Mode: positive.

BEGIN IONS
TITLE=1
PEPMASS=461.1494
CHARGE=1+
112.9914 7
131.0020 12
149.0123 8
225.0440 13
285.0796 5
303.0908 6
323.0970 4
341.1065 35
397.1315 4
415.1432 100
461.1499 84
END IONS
No annotation. RT = 146 s

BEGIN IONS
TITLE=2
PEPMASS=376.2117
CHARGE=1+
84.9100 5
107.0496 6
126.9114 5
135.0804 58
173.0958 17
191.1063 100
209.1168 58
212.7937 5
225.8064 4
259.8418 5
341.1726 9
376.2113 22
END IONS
Not annotated. RT = 181 s

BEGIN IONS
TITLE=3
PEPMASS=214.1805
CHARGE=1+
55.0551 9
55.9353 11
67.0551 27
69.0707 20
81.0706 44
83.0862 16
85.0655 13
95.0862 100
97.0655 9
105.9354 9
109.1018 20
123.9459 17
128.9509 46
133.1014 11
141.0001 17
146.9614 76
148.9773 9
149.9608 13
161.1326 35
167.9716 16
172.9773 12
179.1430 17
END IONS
Composition C12H24NO2+; not identified further. RT = 152 s.
Fragment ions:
  179.1430: C12H19O+
  161.1326: C12H17+
  133.1014: C10H13+
  109.1018: C8H13+
  97.0655: C6H9O+
  95.0862: C7H11+
  85.0655: C5H9O+
  83.0862: C6H11+
  81.0706: C6H9+
  69.0707: C5H9+
  67.0551: C5H7+
  55.0551: C4H7+

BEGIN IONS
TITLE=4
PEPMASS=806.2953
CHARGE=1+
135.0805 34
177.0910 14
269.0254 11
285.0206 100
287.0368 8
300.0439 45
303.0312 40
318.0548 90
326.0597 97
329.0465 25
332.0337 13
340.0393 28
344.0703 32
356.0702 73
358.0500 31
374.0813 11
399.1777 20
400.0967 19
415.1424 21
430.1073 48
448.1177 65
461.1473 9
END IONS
No confident match or formula. RT = 143 s

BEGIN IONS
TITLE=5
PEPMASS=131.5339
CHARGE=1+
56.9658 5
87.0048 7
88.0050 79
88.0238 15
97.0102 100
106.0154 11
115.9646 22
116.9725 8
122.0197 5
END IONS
No confident match or formula. RT = 204 s

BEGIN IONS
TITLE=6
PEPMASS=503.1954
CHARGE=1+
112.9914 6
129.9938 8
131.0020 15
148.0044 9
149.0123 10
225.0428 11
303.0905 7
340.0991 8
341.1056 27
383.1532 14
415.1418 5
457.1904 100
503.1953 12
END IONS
Not annotated. RT = 202 s

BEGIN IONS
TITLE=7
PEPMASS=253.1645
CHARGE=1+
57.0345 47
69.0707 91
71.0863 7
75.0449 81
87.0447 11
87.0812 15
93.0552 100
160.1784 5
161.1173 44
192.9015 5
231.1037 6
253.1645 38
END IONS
C11H25O6+; most likely C11H24O6 as [M+H]+. No structure assigned. RT = 68 s.
Fragment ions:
  253.1645: precursor
  161.1173: C8H17O3+
  93.0552: C3H9O3+
  87.0812: C5H11O+
  87.0447: C4H7O2+
  75.0449: C3H7O2+
  71.0863: C5H11+
  69.0707: C5H9+
  57.0345: C3H5O+
Ranked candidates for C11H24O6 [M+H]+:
  CC(C)(COCC(O)CO)COCC(O)CO: 0.18
  3-[5-(2,3-dihydroxypropoxy)pentoxy]propane-1,2-diol, OCC(O)COCCCCCOCC(O)CO: 0.13
  3-[2-(2,3-dihydroxypropoxymethyl)butoxy]propane-1,2-diol, CCC(COCC(O)CO)COCC(O)CO: 0.07
  other: 0.62

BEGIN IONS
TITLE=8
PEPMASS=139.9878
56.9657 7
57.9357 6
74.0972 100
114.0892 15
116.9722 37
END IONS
Not annotated. RT = 170 s

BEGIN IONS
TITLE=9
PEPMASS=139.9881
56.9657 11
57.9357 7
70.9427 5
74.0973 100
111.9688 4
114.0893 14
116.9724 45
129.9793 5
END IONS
No confident match or formula. RT = 115 s

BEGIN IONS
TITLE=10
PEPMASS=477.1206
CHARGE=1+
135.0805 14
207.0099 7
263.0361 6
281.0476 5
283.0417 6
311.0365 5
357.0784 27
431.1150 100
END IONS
No confident match or formula. RT = 143 s

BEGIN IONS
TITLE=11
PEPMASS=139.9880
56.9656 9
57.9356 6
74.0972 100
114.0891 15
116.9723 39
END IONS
Unassigned. RT = 132 s

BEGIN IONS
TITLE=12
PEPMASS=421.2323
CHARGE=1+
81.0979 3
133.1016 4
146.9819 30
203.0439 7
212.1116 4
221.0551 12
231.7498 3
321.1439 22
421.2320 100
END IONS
C18H39NaO7P+; most likely C18H39O7P as [M+Na]+. No structure assigned. Class: Organic phosphoric acids and derivatives. RT = 224 s.
Fragment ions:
  421.2320: precursor
  221.0551: C6H15NaO5P+
  146.9819: C2H5NaO4P+
  133.1016: C10H13+
Ranked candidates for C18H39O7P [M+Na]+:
  Tri(butoxyethyl)phosphate, CCCCOCCOP(=O)(OCCOCCCC)OCCOCCCC: 0.17
  other: 0.83

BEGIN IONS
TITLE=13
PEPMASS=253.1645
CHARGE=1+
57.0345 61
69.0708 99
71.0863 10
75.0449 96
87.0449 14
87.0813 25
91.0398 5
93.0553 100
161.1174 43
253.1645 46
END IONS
C11H25O6+; most likely C11H24O6 as [M+H]+. No structure assigned. RT = 53 s.
Fragment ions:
  253.1645: precursor
  161.1174: C8H17O3+
  93.0553: C3H9O3+
  91.0398: C3H7O3+
  87.0813: C5H11O+
  87.0449: C4H7O2+
  75.0449: C3H7O2+
  71.0863: C5H11+
  69.0708: C5H9+
  57.0345: C3H5O+
Ranked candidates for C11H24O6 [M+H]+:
  CC(C)(COCC(O)CO)COCC(O)CO: 0.18
  3-[5-(2,3-dihydroxypropoxy)pentoxy]propane-1,2-diol, OCC(O)COCCCCCOCC(O)CO: 0.13
  3-[2-(2,3-dihydroxypropoxymethyl)butoxy]propane-1,2-diol, CCC(COCC(O)CO)COCC(O)CO: 0.07
  other: 0.62

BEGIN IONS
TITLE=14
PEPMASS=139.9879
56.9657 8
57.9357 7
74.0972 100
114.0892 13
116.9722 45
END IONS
Unassigned. RT = 155 s

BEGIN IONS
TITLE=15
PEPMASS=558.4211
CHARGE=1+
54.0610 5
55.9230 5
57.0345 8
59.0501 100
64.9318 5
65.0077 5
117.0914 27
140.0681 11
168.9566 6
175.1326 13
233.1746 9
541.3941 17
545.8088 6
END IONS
Not annotated. RT = 195 s

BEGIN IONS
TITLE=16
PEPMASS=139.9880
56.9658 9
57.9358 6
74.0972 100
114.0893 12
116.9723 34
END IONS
Not annotated. RT = 139 s

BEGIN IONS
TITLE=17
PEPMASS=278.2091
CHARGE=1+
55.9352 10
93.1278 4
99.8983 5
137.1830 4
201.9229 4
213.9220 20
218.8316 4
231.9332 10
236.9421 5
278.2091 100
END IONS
No confident match or formula. RT = 219 s

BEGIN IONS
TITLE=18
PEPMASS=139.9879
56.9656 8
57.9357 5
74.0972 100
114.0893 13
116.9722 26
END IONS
No annotation. RT = 123 s

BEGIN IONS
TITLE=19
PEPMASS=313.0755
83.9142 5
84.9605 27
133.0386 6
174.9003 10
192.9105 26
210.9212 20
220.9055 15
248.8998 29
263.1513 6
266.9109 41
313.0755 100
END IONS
No annotation. RT = 165 s

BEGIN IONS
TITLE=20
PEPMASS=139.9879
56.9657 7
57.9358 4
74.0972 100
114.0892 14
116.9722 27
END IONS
Unassigned. RT = 147 s

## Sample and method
Sample origin: Solanum tuberosum
Instrument: Orbitrap
Study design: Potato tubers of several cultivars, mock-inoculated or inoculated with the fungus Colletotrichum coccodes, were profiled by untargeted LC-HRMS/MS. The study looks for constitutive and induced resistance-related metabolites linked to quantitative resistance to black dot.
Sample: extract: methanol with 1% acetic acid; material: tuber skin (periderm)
